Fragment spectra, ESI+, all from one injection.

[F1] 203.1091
mz[203.1088]=1.00 (C13H15O2+ precursor)
mz[161.0978]=0.21 (C11H13O+ loss of C2H2O)
mz[175.0772]=0.14 (C11H11O2+ loss of C2H4)
mz[185.0981]=0.08 (C13H13O+ loss of H2O)
mz[175.1135]=0.06 (C12H15O+ loss of CO)
mz[147.0820]=0.03 (C10H11O+ loss of C3H4O)
mz[147.1183]=0.02 (C11H15+ loss of C2O2)
mz[133.1026]=0.02 (C10H13+ loss of C3H2O2)
mz[174.0690]=0.01
mz[133.0660]=0.01 (C9H9O+ loss of C4H6O)
mz[119.0867]=0.01 (C9H11+ loss of C4H4O2)
mz[121.0661]=0.01 (C8H9O+ loss of C5H6O)
mz[161.0614]=0.01 (C10H9O2+ loss of C3H6)
mz[145.0663]=0.01
mz[173.0974]=0.01
mz[157.1028]=0.01
mz[159.0822]=0.01
mz[160.0899]=0.01
mz[121.1023]=0.01
mz[105.0711]=0.01
mz[161.1338]=0.01
mz[147.0456]=0.01
mz[188.0853]=0.01
The ion is C13H15O2+. Estimated probability 0.97. Retention time: 11.8 min.

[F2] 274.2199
mz[274.2190]=1.00 (C18H28NO+ precursor)
mz[239.1817]=0.79 (C18H23+ loss of H2O + NH3)
mz[257.1927]=0.78 (C18H25O+ loss of NH3)
mz[159.1184]=0.26 (C12H15+)
mz[173.1343]=0.18 (C13H17+)
mz[145.1026]=0.18 (C11H13+)
mz[105.0710]=0.13 (C8H9+)
mz[183.1186]=0.11
mz[133.1026]=0.08 (C10H13+)
mz[119.0868]=0.08 (C9H11+)
mz[171.1185]=0.08 (C13H15+)
mz[151.1133]=0.06 (C10H15O+)
mz[197.1343]=0.05 (C15H17+ loss of C3H11NO)
mz[157.1030]=0.05 (C12H13+)
mz[131.0869]=0.04 (C10H11+)
mz[147.1182]=0.04 (C11H15+)
mz[169.1028]=0.04
mz[95.0864]=0.02
mz[129.0709]=0.02
mz[256.1809]=0.02
mz[143.0866]=0.02
mz[91.0554]=0.02
Best ion formula, uncertain: C18H28NO+. Estimated probability 0.81. Retention time: 15.8 min.

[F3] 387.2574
mz[387.2573]=1.00 (C24H35O4+ precursor)
mz[341.2513]=0.61 (C23H33O2+ loss of CH2O2)
mz[261.1877]=0.36 (C17H25O2+)
mz[343.2668]=0.18 (C23H35O2+ loss of CO2)
mz[273.1878]=0.13 (C18H25O2+)
mz[259.1722]=0.12 (C17H23O2+)
mz[295.2451]=0.11 (C22H31+ loss of C2H4O4)
mz[297.2609]=0.06 (C22H33+ loss of C2H2O4)
mz[369.2469]=0.04 (C24H33O3+ loss of H2O)
mz[331.1343]=0.03
mz[247.1720]=0.02
mz[313.2556]=0.02
mz[95.0867]=0.02
mz[215.1817]=0.02
mz[245.1565]=0.02
mz[199.1501]=0.02
mz[359.2627]=0.02
mz[173.1344]=0.01
mz[271.1718]=0.01
The ion is C24H35O4+. Estimated probability 0.97. Retention time: 16.4 min.

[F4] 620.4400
mz[133.0873]=1.00 (C6H13O3+)
mz[277.2191]=0.71 (C18H29O2+)
mz[177.1140]=0.35 (C8H17O4+)
mz[233.1925]=0.28 (C16H25O+)
mz[165.0927]=0.26 (C10H13O2+)
mz[603.4160]=0.20 (C32H59O10+ loss of NH3)
mz[321.2463]=0.16 (C20H33O3+)
mz[209.1196]=0.15 (C12H17O3+)
mz[491.2897]=0.14 (C24H43O10+)
mz[121.0660]=0.13 (C8H9O+)
mz[620.4432]=0.11 (C32H62NO10+ precursor)
mz[131.0716]=0.10 (C6H11O3+)
mz[221.1406]=0.08 (C10H21O5+)
mz[259.2078]=0.07 (C18H27O+)
mz[147.0820]=0.07 (C10H11O+)
mz[191.1089]=0.05 (C12H15O2+)
mz[175.0977]=0.05 (C8H15O4+)
mz[235.1356]=0.05 (C14H19O3+)
mz[167.1086]=0.04
mz[211.1352]=0.04
mz[265.1668]=0.04
mz[303.2362]=0.03
mz[433.1585]=0.03
mz[447.2606]=0.03
mz[309.1944]=0.02
mz[193.1245]=0.02
mz[255.1623]=0.02
mz[149.0976]=0.02
mz[403.2375]=0.02
mz[359.2117]=0.02
Ion C32H62NO10+, likely [M+NH4]+ of C32H58O10; structure open. Likely class: Benzene and substituted derivatives. Estimated probability 1.00. Retention time: 17.0 min.
Chance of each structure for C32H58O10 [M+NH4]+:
0.44 Igepal CA, CC(C)(C)CC(C)(C)c1ccc(OCCOCCOCCOCCOCCOCCOCCOCCOCCO)cc1
0.14 CCCCCCCCc1ccc(OCCOCCOCCOCCOCCOCCOCCOCCOCCO)cc1
0.42 other

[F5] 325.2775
mz[307.2667]=1.00 (C20H35O2+ loss of H2O)
mz[271.2289]=0.50 (C16H31O3+ loss of C4H6)
mz[325.2772]=0.45 (C20H37O3+ precursor)
mz[253.2190]=0.36 (C16H29O2+ loss of C4H8O)
mz[127.1131]=0.28 (C8H15O+)
mz[95.0867]=0.28 (C7H11+)
mz[217.1975]=0.25
mz[235.2082]=0.25 (C16H27O+ loss of C4H10O2)
mz[109.1024]=0.23 (C8H13+)
mz[289.2559]=0.19 (C20H33O+ loss of 2 H2O)
mz[225.2237]=0.19 (C15H29O+)
mz[161.1342]=0.16 (C12H17+)
mz[123.1182]=0.15 (C9H15+)
mz[261.2609]=0.15 (C19H33+ loss of CH2O2 + H2O)
mz[97.1023]=0.13 (C7H13+)
mz[111.1181]=0.12 (C8H15+)
mz[137.1339]=0.10 (C10H17+)
mz[279.2713]=0.10 (C19H35O+ loss of CH2O2)
mz[207.2131]=0.10 (C15H27+)
mz[135.1183]=0.10 (C10H15+)
mz[308.2700]=0.09
mz[113.0974]=0.08 (C7H13O+)
mz[121.1026]=0.08 (C9H13+)
mz[151.1498]=0.08 (C11H19+)
mz[165.1292]=0.07 (C11H17O+)
mz[179.1453]=0.07 (C12H19O+)
mz[147.1184]=0.06 (C11H15+)
mz[133.1026]=0.06 (C10H13+)
mz[151.1134]=0.06 (C10H15O+)
mz[149.1342]=0.06 (C11H17+)
mz[175.1498]=0.05 (C13H19+)
mz[191.1814]=0.05 (C14H23+)
mz[177.1660]=0.05 (C13H21+)
mz[153.1290]=0.05 (C10H17O+)
mz[99.0817]=0.05 (C6H11O+)
mz[139.1131]=0.04 (C9H15O+)
Ion C20H37O3+, likely [M+H]+ of C20H36O3; structure open. Estimated probability 0.72. Retention time: 21.4 min.

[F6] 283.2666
mz[283.2661]=1.00 (C18H35O2+ precursor)
mz[109.1024]=0.62 (C8H13+)
mz[123.1181]=0.51 (C9H15+)
mz[95.0866]=0.44 (C7H11+)
mz[137.1338]=0.39 (C10H17+)
mz[247.2446]=0.34 (C18H31+ loss of 2 H2O)
mz[191.1814]=0.25
mz[97.1023]=0.22 (C7H13+)
mz[135.1182]=0.21 (C10H15+)
mz[265.2554]=0.21 (C18H33O+ loss of H2O)
mz[121.1025]=0.20 (C9H13+)
mz[149.1340]=0.20 (C11H17+)
mz[177.1657]=0.17
mz[111.1181]=0.16 (C8H15+)
mz[151.1497]=0.16 (C11H19+)
mz[141.1289]=0.15 (C9H17O+)
mz[163.1499]=0.15
mz[153.1288]=0.14 (C10H17O+)
mz[179.1813]=0.14 (C13H23+)
mz[127.1131]=0.13 (C8H15O+)
mz[107.0866]=0.10 (C8H11+)
mz[165.1655]=0.09 (C12H21+)
mz[113.0973]=0.09 (C7H13O+)
mz[248.2483]=0.09
mz[266.2588]=0.09
mz[205.1969]=0.08 (C15H25+ loss of C3H10O2)
mz[125.1339]=0.08 (C9H17+)
mz[99.0816]=0.08 (C6H11O+)
mz[223.2084]=0.07 (C15H27O+ loss of C3H8O)
mz[155.1441]=0.05 (C10H19O+)
mz[167.1443]=0.04 (C11H19O+)
mz[139.1132]=0.04 (C9H15O+)
mz[93.0712]=0.04 (C7H9+)
mz[227.1458]=0.04
mz[125.0973]=0.04 (C8H13O+)
mz[209.1925]=0.03 (C14H25O+ loss of C4H10O)
Ion C18H35O2+, likely [M+H]+ of C18H34O2; structure open. Estimated probability 0.92. Retention time: 21.7 min.

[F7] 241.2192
mz[241.2186]=1.00 (C15H29O2+ precursor)
mz[187.1714]=0.63 (C11H23O2+ loss of C4H6)
mz[169.1605]=0.24 (C11H21O+ loss of C4H8O)
mz[95.0866]=0.14 (C7H11+)
mz[109.1023]=0.06 (C8H13+)
mz[151.1499]=0.04 (C11H19+ loss of C4H10O2)
mz[149.1341]=0.03
mz[103.0766]=0.03 (C5H11O2+)
mz[206.2004]=0.03
mz[224.2116]=0.03
mz[97.1022]=0.02
mz[167.1450]=0.02
mz[117.0923]=0.01
mz[185.1344]=0.01
The ion is C15H29O2+. Likely class: Fatty Acyls. Estimated probability 0.99. Retention time: 21.9 min.

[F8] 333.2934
mz[333.2937]=1.00 (C21H37N2O+ precursor)
mz[240.2710]=0.06 (C16H34N+ loss of C5H3NO)
mz[91.0552]=0.04 (C7H7+)
mz[316.2668]=0.03 (C21H34NO+ loss of NH3)
mz[241.2744]=0.02
The ion is C21H37N2O+. Estimated probability 0.98. Retention time: 22.6 min.

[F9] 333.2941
mz[333.2945]=1.00 (C21H37N2O+ precursor)
mz[240.2711]=0.10 (C16H34N+ loss of C5H3NO)
mz[316.2670]=0.09 (C21H34NO+ loss of NH3)
mz[91.0553]=0.07 (C7H7+)
mz[241.2743]=0.02
mz[92.0587]=0.01
The ion is C21H37N2O+. Estimated probability 0.98. Retention time: 23.7 min.

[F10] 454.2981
mz[313.2770]=1.00 (C19H37O3+)
mz[224.0571]=0.20
mz[223.0543]=0.20
mz[436.2963]=0.09
mz[282.2816]=0.08 (C18H36NO+)
mz[241.0640]=0.07 (C11H14O4P+)
mz[398.0653]=0.07
mz[454.2925]=0.06 (C21H45NO7P+ precursor)
mz[242.0689]=0.06
mz[109.1017]=0.05 (C8H13+)
mz[95.0864]=0.05 (C7H11+)
mz[155.0116]=0.04
mz[257.2516]=0.04
mz[381.2636]=0.03
mz[280.1221]=0.03
mz[239.2416]=0.03
mz[97.1021]=0.03
mz[144.0900]=0.02
mz[123.1183]=0.02
Fragments are those of a lysophosphatidylethanolamine. Mass fits LPE 16:0, C21H44NO7P, as [M+H]+. Retention time: 24.0 min.

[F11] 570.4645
mz[133.0873]=1.00 (C6H13O3+)
mz[177.1140]=0.30 (C8H17O4+)
mz[371.2316]=0.17 (C16H35O9+)
mz[327.2042]=0.04 (C14H31O8+)
mz[221.1406]=0.04
mz[283.1780]=0.03
Ion C29H64NO9+, likely [M+NH4]+ of C29H60O9; structure open. Likely class: Organooxygen compounds. Estimated probability 0.92. Retention time: 25.5 min.
Chance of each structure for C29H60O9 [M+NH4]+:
0.27 CCCCCCCCCCCC(C)OCCOCCOCCOCCOCCOCCOCCOCCO
0.18 CCCCCCCCCCCCCOCCOCCOCCOCCOCCOCCOCCOCCO
0.55 other

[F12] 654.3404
mz[220.1799]=1.00 (C8H22N5O2+)
mz[219.1764]=0.74
mz[163.1133]=0.49
mz[221.1830]=0.48
mz[164.1167]=0.41
mz[598.2431]=0.39
mz[370.1903]=0.28 (C20H22F2N5+)
mz[369.1835]=0.18
mz[181.0271]=0.16
mz[542.2198]=0.13 (C29H26F2N7O2+)
mz[222.1878]=0.11
mz[165.1207]=0.10
mz[597.2791]=0.10 (C34H35F2N6O2+ loss of C3H7N)
mz[313.1224]=0.09
mz[311.2957]=0.08
mz[314.1284]=0.07 (C20H16N3O+)
mz[542.1539]=0.07
mz[304.9155]=0.06
mz[557.0495]=0.05
mz[215.1265]=0.05
mz[198.1102]=0.05
mz[602.2143]=0.05
mz[572.9512]=0.05
mz[576.2380]=0.05
mz[306.1636]=0.04
mz[233.7302]=0.04
mz[105.1241]=0.04
Formula only (level 4): C37H41F2N7O2, [M+H]+. Retention time: 26.2 min.

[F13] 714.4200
mz[434.1386]=1.00 (C18H18F2N7O4+)
mz[435.1981]=0.73
mz[281.1884]=0.71
mz[280.1941]=0.71
mz[433.2252]=0.44
mz[282.1957]=0.33
mz[696.4126]=0.21 (C37H52F2N7O4+ loss of H2O)
mz[264.2010]=0.18
mz[378.0548]=0.15
mz[697.6182]=0.14
mz[377.1694]=0.12
mz[658.2609]=0.11
mz[379.1501]=0.11
mz[246.1702]=0.10
mz[263.2555]=0.09
mz[245.2582]=0.08
mz[273.2673]=0.07 (C14H33N4O+)
mz[265.1848]=0.06
mz[686.5027]=0.04
mz[179.0995]=0.04
mz[678.5953]=0.04
mz[682.5333]=0.04
mz[184.0378]=0.03
mz[389.2993]=0.03
mz[336.1475]=0.03
mz[659.0726]=0.03
mz[605.4280]=0.03
mz[190.2453]=0.03
mz[630.4277]=0.03
mz[207.1690]=0.02
mz[191.2081]=0.02
mz[679.5385]=0.02
mz[587.6470]=0.02
Ion C37H54F2N7O5+; neutral C37H53F2N7O5, RDBE 14; structure open. Retention time: 26.8 min.

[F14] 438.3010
mz[266.2872]=1.00 (C18H36N+)
mz[284.2980]=0.36 (C18H38NO+)
mz[438.3027]=0.15 (C21H45NO6P+ precursor)
mz[420.2923]=0.13
mz[364.2654]=0.11 (C18H39NO4P+ loss of C3H6O2)
mz[299.2403]=0.04
mz[155.0121]=0.04 (C3H8O5P+)
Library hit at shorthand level: LPE O-16:1 | C21H44NO6P | [M+H]+. Compound class: ether lysophosphatidylethanolamine. Retention time: 27.0 min.

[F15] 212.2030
mz[212.2032]=1.00 (C13H26NO+ precursor)
mz[177.1658]=0.33 (C13H21+ loss of H2O + NH3)
mz[195.1764]=0.27 (C13H23O+ loss of NH3)
mz[97.1023]=0.15 (C7H13+)
mz[114.0927]=0.12 (C6H12NO+ loss of C7H14)
mz[128.1084]=0.08 (C7H14NO+ loss of C6H12)
mz[121.1025]=0.08
mz[100.0769]=0.07 (C5H10NO+)
mz[95.0867]=0.07 (C7H11+)
mz[111.1182]=0.07 (C8H15+)
mz[125.0974]=0.06 (C8H13O+ loss of C5H13N)
mz[111.0817]=0.05 (C7H11O+)
mz[142.1242]=0.05 (C8H16NO+ loss of C5H10)
mz[135.1185]=0.05 (C10H15+ loss of C3H11NO)
mz[97.0660]=0.04 (C6H9O+)
mz[109.1025]=0.04 (C8H13+)
mz[107.0868]=0.04 (C8H11+)
mz[139.1132]=0.04 (C9H15O+ loss of C4H11N)
mz[156.1398]=0.04 (C9H18NO+ loss of C4H8)
mz[123.1182]=0.03 (C9H15+ loss of C4H11NO)
mz[153.1654]=0.02 (C11H21+ loss of C2H5NO)
mz[170.1922]=0.02 (C11H24N+ loss of C2H2O)
mz[153.1292]=0.02 (C10H17O+ loss of C3H9N)
mz[194.1927]=0.02 (C13H24N+ loss of H2O)
mz[149.1341]=0.02 (C11H17+ loss of C2H9NO)
mz[137.1337]=0.02 (C10H17+ loss of C3H9NO)
mz[93.0710]=0.01
mz[99.0817]=0.01
The ion is C13H26NO+. Estimated probability 0.99. Retention time: 31.9 min.

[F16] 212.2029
mz[212.2032]=1.00 (C13H26NO+ precursor)
mz[177.1659]=0.37 (C13H21+ loss of H2O + NH3)
mz[195.1765]=0.26 (C13H23O+ loss of NH3)
mz[97.1023]=0.16 (C7H13+)
mz[114.0927]=0.11 (C6H12NO+ loss of C7H14)
mz[121.1026]=0.08
mz[128.1085]=0.08 (C7H14NO+ loss of C6H12)
mz[95.0867]=0.08 (C7H11+)
mz[100.0769]=0.07 (C5H10NO+)
mz[111.1181]=0.07 (C8H15+)
mz[135.1183]=0.06 (C10H15+ loss of C3H11NO)
mz[111.0818]=0.06 (C7H11O+)
mz[142.1242]=0.06 (C8H16NO+ loss of C5H10)
mz[125.0976]=0.05 (C8H13O+ loss of C5H13N)
mz[97.0659]=0.05 (C6H9O+)
mz[139.1133]=0.05 (C9H15O+ loss of C4H11N)
mz[107.0869]=0.04 (C8H11+)
mz[109.1025]=0.04 (C8H13+)
mz[156.1403]=0.04 (C9H18NO+ loss of C4H8)
mz[123.1183]=0.03 (C9H15+ loss of C4H11NO)
mz[170.1925]=0.03 (C11H24N+ loss of C2H2O)
mz[153.1656]=0.02 (C11H21+ loss of C2H5NO)
mz[137.1340]=0.02 (C10H17+ loss of C3H9NO)
mz[153.1295]=0.02 (C10H17O+ loss of C3H9N)
mz[93.0708]=0.01
mz[149.1341]=0.01
mz[99.0812]=0.01
mz[170.1564]=0.01
mz[194.1927]=0.01
The ion is C13H26NO+. Estimated probability 0.99. Retention time: 32.9 min.

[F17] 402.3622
mz[174.1508]=1.00 (C9H20NO2+)
mz[269.2506]=0.54 (C17H33O2+)
mz[402.3623]=0.28 (C23H48NO4+ precursor)
mz[156.1401]=0.25 (C9H18NO+)
mz[98.0976]=0.08 (C6H12N+)
mz[116.1083]=0.05 (C6H14NO+)
mz[384.3524]=0.03
Ion C23H48NO4+, likely [M+H]+ of C23H47NO4; structure open. Estimated probability 0.98. Retention time: 36.7 min.

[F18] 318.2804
mz[318.2809]=1.00 (C21H36NO+ precursor)
mz[300.2722]=0.16 (C21H34N+ loss of H2O)
mz[108.0818]=0.07 (C7H10N+)
mz[218.0500]=0.02
mz[132.1100]=0.02
The ion is C21H36NO+. Estimated probability 0.96. Retention time: 37.7 min.

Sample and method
Organism: Mus musculus
Instrument: LTQ Orbitrap Velos
Preparation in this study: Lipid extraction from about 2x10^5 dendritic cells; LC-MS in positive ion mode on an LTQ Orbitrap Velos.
Study design: Lipidomics of mouse dendritic cells infected with wild-type West Nile virus (NY strain), compared with mock-inoculated and untreated cells. Cells were sampled over a time course from 0 to 24 hours with two biological replicates per condition.
Method: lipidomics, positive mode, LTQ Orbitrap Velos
Treatment: West Nile virus wild type (WNV-NY)
Time: 12 h
Material: dendritic cells
Study: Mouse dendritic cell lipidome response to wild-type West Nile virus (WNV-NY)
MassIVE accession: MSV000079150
